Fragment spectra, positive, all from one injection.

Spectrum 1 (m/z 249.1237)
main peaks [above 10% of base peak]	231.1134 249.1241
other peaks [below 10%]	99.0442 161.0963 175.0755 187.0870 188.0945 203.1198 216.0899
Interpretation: Ion C13H17N2O3+, likely [M+H]+ of C13H16N2O3; structure open. Estimated probability 0.74. tR 3.9 min.
Chance of each structure for C13H16N2O3 [M+H]+: CC1=C(N2CC2)C(=O)C(CCO)=C(N2CC2)C1=O, p=7% | Cc1c(CO)c2c(n1C)C(=O)C=C(N(C)C)C2=O, p=7% | other, p=86%
Peak formulas, by exact mass: 231.1134: C13H15N2O2+ | 249.1241: C13H17N2O3+ precursor

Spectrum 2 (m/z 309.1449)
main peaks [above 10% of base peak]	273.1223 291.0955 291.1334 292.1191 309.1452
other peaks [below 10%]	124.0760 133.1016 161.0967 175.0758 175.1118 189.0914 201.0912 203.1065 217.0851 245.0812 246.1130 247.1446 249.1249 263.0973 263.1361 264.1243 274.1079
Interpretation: Ion formula C15H21N2O5+; adduct and structure open. Estimated probability 0.99. tR 3.9 min.
Peak formulas, by exact mass: 124.0760: C7H10NO+ | 133.1016: C10H13+ | 161.0967: C11H13O+ | 175.0758: C11H11O2+ | 175.1118: C12H15O+ | 189.0914: C12H13O2+ | 201.0912: C13H13O2+ | 203.1065: C13H15O2+ | 245.0812: C14H13O4+ | 246.1130: C14H16NO3+ | 247.1446: C14H19N2O2+ | 264.1243: C14H18NO4+ | 274.1079: C15H16NO4+ | 291.1334: C15H19N2O4+ | 292.1191: C15H18NO5+ | 309.1452: C15H21N2O5+ precursor

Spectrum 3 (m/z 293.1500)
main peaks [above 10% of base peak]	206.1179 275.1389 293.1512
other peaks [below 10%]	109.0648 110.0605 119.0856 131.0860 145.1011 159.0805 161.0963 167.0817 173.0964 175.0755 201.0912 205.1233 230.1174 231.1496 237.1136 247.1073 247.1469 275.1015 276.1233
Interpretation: Ion formula C15H21N2O4+; adduct and structure open. Estimated probability 0.99. tR 3.9 min.
Peak formulas, by exact mass: 109.0648: C7H9O+ | 110.0605: C6H8NO+ | 119.0856: C9H11+ | 131.0860: C10H11+ | 145.1011: C11H13+ | 159.0805: C11H11O+ | 161.0963: C11H13O+ | 167.0817: C8H11N2O2+ | 173.0964: C12H13O+ | 175.0755: C11H11O2+ | 201.0912: C13H13O2+ | 205.1233: C13H17O2+ | 206.1179: C12H16NO2+ | 230.1174: C14H16NO2+ | 231.1496: C14H19N2O+ | 247.1073: C13H15N2O3+ | 275.1389: C15H19N2O3+ | 276.1233: C15H18NO4+ | 293.1512: C15H21N2O4+ precursor

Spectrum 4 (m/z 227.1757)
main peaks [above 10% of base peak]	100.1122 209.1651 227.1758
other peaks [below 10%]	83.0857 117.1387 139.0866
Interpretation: Ion formula C12H23N2O2+; adduct and structure open. Estimated probability 1.00. tR 4.0 min.
Peak formulas, by exact mass: 100.1122: C6H14N+ | 209.1651: C12H21N2O+ | 227.1758: C12H23N2O2+ precursor

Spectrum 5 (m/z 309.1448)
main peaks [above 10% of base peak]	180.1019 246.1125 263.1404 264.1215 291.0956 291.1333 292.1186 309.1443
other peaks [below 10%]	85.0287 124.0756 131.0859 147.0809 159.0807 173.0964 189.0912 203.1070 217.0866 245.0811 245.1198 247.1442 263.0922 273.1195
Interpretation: Ion formula C15H21N2O5+; adduct and structure open. Estimated probability 0.99. tR 4.2 min.
Peak formulas, by exact mass: 85.0287: C4H5O2+ | 124.0756: C7H10NO+ | 131.0859: C10H11+ | 147.0809: C10H11O+ | 159.0807: C11H11O+ | 173.0964: C12H13O+ | 180.1019: C10H14NO2+ | 189.0912: C12H13O2+ | 203.1070: C13H15O2+ | 217.0866: C13H13O3+ | 245.0811: C14H13O4+ | 246.1125: C14H16NO3+ | 247.1442: C14H19N2O2+ | 263.0922: C14H15O5+ | 291.1333: C15H19N2O4+ | 292.1186: C15H18NO5+ | 309.1443: C15H21N2O5+ precursor

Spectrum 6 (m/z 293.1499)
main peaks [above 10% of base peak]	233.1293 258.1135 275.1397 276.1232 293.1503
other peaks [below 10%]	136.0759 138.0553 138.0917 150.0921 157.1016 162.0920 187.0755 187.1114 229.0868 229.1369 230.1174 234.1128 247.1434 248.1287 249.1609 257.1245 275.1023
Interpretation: Ion formula C15H21N2O4+; adduct and structure open. Estimated probability 1.00. tR 4.4 min.
Peak formulas, by exact mass: 136.0759: C8H10NO+ | 138.0553: C7H8NO2+ | 138.0917: C8H12NO+ | 150.0921: C9H12NO+ | 157.1016: C12H13+ | 162.0920: C10H12NO+ | 187.0755: C12H11O2+ | 187.1114: C13H15O+ | 229.0868: C14H13O3+ | 230.1174: C14H16NO2+ | 233.1293: C13H17N2O2+ | 234.1128: C13H16NO3+ | 247.1434: C14H19N2O2+ | 248.1287: C14H18NO3+ | 249.1609: C14H21N2O2+ | 258.1135: C15H16NO3+ | 275.1397: C15H19N2O3+ | 276.1232: C15H18NO4+ | 293.1503: C15H21N2O4+ precursor

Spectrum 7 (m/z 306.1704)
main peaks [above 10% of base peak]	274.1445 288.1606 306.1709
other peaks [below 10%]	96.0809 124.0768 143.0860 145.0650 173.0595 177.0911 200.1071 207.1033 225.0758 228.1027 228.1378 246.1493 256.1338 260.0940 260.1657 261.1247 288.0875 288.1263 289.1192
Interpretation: Ion C17H24NO4+, likely [M+H]+ of C17H23NO4; structure open. Estimated probability 0.84. tR 4.4 min.
Peak formulas, by exact mass: 96.0809: C6H10N+ | 124.0768: C7H10NO+ | 143.0860: C11H11+ | 145.0650: C10H9O+ | 173.0595: C11H9O2+ | 177.0911: C11H13O2+ | 200.1071: C13H14NO+ | 228.1027: C14H14NO2+ | 228.1378: C15H18NO+ | 246.1493: C15H20NO2+ | 256.1338: C16H18NO2+ | 260.1657: C16H22NO2+ | 274.1445: C16H20NO3+ | 288.1606: C17H22NO3+ | 306.1709: C17H24NO4+ precursor

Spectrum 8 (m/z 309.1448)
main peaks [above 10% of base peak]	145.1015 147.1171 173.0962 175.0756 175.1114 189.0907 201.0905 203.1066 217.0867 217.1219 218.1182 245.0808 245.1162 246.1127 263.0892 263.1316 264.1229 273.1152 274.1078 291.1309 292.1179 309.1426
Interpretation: Not annotated. tR 4.8 min.

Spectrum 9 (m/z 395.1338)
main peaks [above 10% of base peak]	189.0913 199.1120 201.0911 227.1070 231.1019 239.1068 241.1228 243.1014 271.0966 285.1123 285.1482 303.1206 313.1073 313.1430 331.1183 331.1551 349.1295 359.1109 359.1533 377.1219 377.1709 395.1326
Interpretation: Ion C19H23O9+, likely [M+H]+ of C19H22O9; structure open. Estimated probability 0.93. tR 5.1 min.
Peak formulas, by exact mass: 189.0913: C12H13O2+ | 199.1120: C14H15O+ | 201.0911: C13H13O2+ | 227.1070: C15H15O2+ | 231.1019: C14H15O3+ | 239.1068: C16H15O2+ | 241.1228: C16H17O2+ | 243.1014: C15H15O3+ | 271.0966: C16H15O4+ | 285.1123: C17H17O4+ | 313.1073: C18H17O5+ | 331.1183: C18H19O6+ | 349.1295: C18H21O7+ | 395.1326: C19H23O9+ precursor

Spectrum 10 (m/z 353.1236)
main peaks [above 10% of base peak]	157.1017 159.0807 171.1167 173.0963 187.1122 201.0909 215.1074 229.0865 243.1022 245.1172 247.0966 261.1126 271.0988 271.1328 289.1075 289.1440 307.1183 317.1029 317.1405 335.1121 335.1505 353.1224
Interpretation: Tentative composition C17H21O8+. Estimated probability 0.60. tR 5.1 min.
Peak formulas, by exact mass: 157.1017: C12H13+ | 159.0807: C11H11O+ | 171.1167: C13H15+ | 173.0963: C12H13O+ | 187.1122: C13H15O+ | 201.0909: C13H13O2+ | 215.1074: C14H15O2+ | 229.0865: C14H13O3+ | 243.1022: C15H15O3+ | 245.1172: C15H17O3+ | 247.0966: C14H15O4+ | 261.1126: C15H17O4+ | 289.1075: C16H17O5+ | 307.1183: C16H19O6+ | 317.1029: C17H17O6+ | 335.1121: C17H19O7+ | 353.1224: C17H21O8+ precursor

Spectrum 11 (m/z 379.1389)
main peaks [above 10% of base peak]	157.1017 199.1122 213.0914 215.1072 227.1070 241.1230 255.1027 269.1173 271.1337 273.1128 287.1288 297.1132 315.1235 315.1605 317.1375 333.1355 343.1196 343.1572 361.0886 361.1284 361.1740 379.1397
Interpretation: Ion formula C19H23O8+; adduct and structure open. Estimated probability 0.98. tR 5.2 min.
Peak formulas, by exact mass: 157.1017: C12H13+ | 199.1122: C14H15O+ | 213.0914: C14H13O2+ | 215.1072: C14H15O2+ | 227.1070: C15H15O2+ | 241.1230: C16H17O2+ | 255.1027: C16H15O3+ | 269.1173: C17H17O3+ | 271.1337: C17H19O3+ | 273.1128: C16H17O4+ | 287.1288: C17H19O4+ | 297.1132: C18H17O4+ | 315.1235: C18H19O5+ | 361.1284: C19H21O7+ | 379.1397: C19H23O8+ precursor

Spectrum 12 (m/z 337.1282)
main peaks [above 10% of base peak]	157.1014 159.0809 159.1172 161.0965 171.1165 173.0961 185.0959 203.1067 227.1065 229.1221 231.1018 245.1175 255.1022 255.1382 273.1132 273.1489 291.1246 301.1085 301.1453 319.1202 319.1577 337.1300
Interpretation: Ion formula C17H21O7+; adduct and structure open. Estimated probability 0.98. tR 5.2 min.
Peak formulas, by exact mass: 157.1014: C12H13+ | 159.0809: C11H11O+ | 159.1172: C12H15+ | 161.0965: C11H13O+ | 171.1165: C13H15+ | 173.0961: C12H13O+ | 185.0959: C13H13O+ | 203.1067: C13H15O2+ | 227.1065: C15H15O2+ | 229.1221: C15H17O2+ | 231.1018: C14H15O3+ | 245.1175: C15H17O3+ | 255.1022: C16H15O3+ | 273.1132: C16H17O4+ | 337.1300: C17H21O7+ precursor

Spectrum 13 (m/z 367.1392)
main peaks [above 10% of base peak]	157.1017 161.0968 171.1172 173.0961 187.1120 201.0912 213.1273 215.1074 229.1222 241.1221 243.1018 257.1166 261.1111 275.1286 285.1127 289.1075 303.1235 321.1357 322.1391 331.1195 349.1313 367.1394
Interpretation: Ion formula C18H23O8+; adduct and structure open. May be an in-source fragment. Estimated probability 0.99. tR 5.2 min.
Peak formulas, by exact mass: 157.1017: C12H13+ | 161.0968: C11H13O+ | 171.1172: C13H15+ | 173.0961: C12H13O+ | 187.1120: C13H15O+ | 201.0912: C13H13O2+ | 213.1273: C15H17O+ | 215.1074: C14H15O2+ | 229.1222: C15H17O2+ | 241.1221: C16H17O2+ | 243.1018: C15H15O3+ | 257.1166: C16H17O3+ | 275.1286: C16H19O4+ | 285.1127: C17H17O4+ | 289.1075: C16H17O5+ | 303.1235: C17H19O5+ | 367.1394: C18H23O8+ precursor

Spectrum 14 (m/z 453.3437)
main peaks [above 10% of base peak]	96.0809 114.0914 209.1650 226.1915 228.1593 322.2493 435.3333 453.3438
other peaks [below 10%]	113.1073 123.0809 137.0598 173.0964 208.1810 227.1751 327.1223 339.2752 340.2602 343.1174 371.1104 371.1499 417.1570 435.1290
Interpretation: Ion formula C24H45N4O4+; adduct and structure open. Likely class: Lactams. Estimated probability 0.99. tR 5.3 min.
Peak formulas, by exact mass: 96.0809: C6H10N+ | 113.1073: C6H13N2+ | 114.0914: C6H12NO+ | 209.1650: C12H21N2O+ | 226.1915: C12H24N3O+ | 227.1751: C12H23N2O2+ | 228.1593: C12H22NO3+ | 322.2493: C18H32N3O2+ | 339.2752: C18H35N4O2+ | 340.2602: C18H34N3O3+ | 435.3333: C24H43N4O3+ | 453.3438: C24H45N4O4+ precursor

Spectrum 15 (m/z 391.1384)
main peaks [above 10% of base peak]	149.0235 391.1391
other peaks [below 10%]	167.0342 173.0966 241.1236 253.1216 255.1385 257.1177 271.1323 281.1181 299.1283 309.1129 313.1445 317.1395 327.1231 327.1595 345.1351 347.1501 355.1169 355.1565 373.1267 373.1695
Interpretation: Level 4: C20H23O8+. tR 5.3 min.
Peak formulas, by exact mass: 149.0235: C8H5O3+ | 167.0342: C8H7O4+ | 391.1391: C20H23O8+ precursor

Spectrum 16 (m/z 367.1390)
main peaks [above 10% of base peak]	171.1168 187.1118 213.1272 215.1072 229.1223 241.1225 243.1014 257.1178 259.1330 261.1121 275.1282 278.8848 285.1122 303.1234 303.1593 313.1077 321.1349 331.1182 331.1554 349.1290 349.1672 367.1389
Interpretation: Ion C18H23O8+, likely [M+H]+ of C18H22O8; structure open. Estimated probability 0.90. tR 5.4 min.
Peak formulas, by exact mass: 171.1168: C13H15+ | 187.1118: C13H15O+ | 213.1272: C15H17O+ | 215.1072: C14H15O2+ | 229.1223: C15H17O2+ | 241.1225: C16H17O2+ | 243.1014: C15H15O3+ | 257.1178: C16H17O3+ | 259.1330: C16H19O3+ | 261.1121: C15H17O4+ | 275.1282: C16H19O4+ | 285.1122: C17H17O4+ | 303.1234: C17H19O5+ | 313.1077: C18H17O5+ | 331.1182: C18H19O6+ | 349.1290: C18H21O7+ | 367.1389: C18H23O8+ precursor

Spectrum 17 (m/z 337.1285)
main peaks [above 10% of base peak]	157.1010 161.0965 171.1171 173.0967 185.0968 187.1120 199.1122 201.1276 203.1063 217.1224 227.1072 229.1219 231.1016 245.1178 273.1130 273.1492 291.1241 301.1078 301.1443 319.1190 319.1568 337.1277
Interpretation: Ion formula C17H21O7+; adduct and structure open. Estimated probability 0.99. tR 5.5 min.
Peak formulas, by exact mass: 157.1010: C12H13+ | 161.0965: C11H13O+ | 171.1171: C13H15+ | 173.0967: C12H13O+ | 185.0968: C13H13O+ | 187.1120: C13H15O+ | 199.1122: C14H15O+ | 201.1276: C14H17O+ | 203.1063: C13H15O2+ | 217.1224: C14H17O2+ | 227.1072: C15H15O2+ | 229.1219: C15H17O2+ | 231.1016: C14H15O3+ | 245.1178: C15H17O3+ | 273.1130: C16H17O4+ | 301.1078: C17H17O5+ | 319.1190: C17H19O6+ | 337.1277: C17H21O7+ precursor

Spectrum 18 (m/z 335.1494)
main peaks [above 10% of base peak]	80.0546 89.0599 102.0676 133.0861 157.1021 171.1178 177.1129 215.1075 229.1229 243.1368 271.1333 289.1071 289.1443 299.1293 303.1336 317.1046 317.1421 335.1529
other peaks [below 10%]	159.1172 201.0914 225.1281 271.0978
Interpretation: Ion C18H23O6+, likely [M+H]+ of C18H22O6; structure open. Estimated probability 0.90. tR 5.5 min.
Peak formulas, by exact mass: 89.0599: C4H9O2+ | 133.0861: C6H13O3+ | 157.1021: C12H13+ | 159.1172: C12H15+ | 171.1178: C13H15+ | 177.1129: C8H17O4+ | 201.0914: C13H13O2+ | 215.1075: C14H15O2+ | 225.1281: C16H17O+ | 229.1229: C15H17O2+ | 271.1333: C17H19O3+ | 289.1071: C16H17O5+ | 289.1443: C17H21O4+ | 335.1529: C18H23O6+ precursor

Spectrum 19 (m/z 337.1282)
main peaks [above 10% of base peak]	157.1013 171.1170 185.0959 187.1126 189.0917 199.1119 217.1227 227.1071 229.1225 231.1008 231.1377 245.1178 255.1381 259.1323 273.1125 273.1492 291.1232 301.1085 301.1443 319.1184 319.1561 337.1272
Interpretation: Ion formula C17H21O7+; adduct and structure open. Estimated probability 0.98. tR 5.6 min.
Peak formulas, by exact mass: 157.1013: C12H13+ | 171.1170: C13H15+ | 185.0959: C13H13O+ | 187.1126: C13H15O+ | 189.0917: C12H13O2+ | 199.1119: C14H15O+ | 217.1227: C14H17O2+ | 227.1071: C15H15O2+ | 229.1225: C15H17O2+ | 231.1377: C15H19O2+ | 245.1178: C15H17O3+ | 259.1323: C16H19O3+ | 273.1125: C16H17O4+ | 291.1232: C16H19O5+ | 319.1184: C17H19O6+ | 337.1272: C17H21O7+ precursor

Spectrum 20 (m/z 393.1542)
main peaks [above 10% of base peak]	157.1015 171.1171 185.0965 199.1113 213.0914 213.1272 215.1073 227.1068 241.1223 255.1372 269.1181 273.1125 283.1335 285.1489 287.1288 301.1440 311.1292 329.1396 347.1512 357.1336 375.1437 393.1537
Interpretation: Ion C20H25O8+, likely [M+H]+ of C20H24O8; structure open. Estimated probability 0.91. tR 5.7 min.
Peak formulas, by exact mass: 157.1015: C12H13+ | 171.1171: C13H15+ | 185.0965: C13H13O+ | 199.1113: C14H15O+ | 213.0914: C14H13O2+ | 213.1272: C15H17O+ | 215.1073: C14H15O2+ | 227.1068: C15H15O2+ | 241.1223: C16H17O2+ | 269.1181: C17H17O3+ | 273.1125: C16H17O4+ | 283.1335: C18H19O3+ | 285.1489: C18H21O3+ | 287.1288: C17H19O4+ | 301.1440: C18H21O4+ | 311.1292: C19H19O4+ | 329.1396: C19H21O5+ | 357.1336: C20H21O6+ | 375.1437: C20H23O7+ | 393.1537: C20H25O8+ precursor

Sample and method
Source given for the study: environmental samples
MS platform: Q Exactive
Extract: solid phase extraction (PPL), methanol
Material: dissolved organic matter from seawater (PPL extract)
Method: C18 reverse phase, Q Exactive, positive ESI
Study: Lab ETNP 2017 and 2018
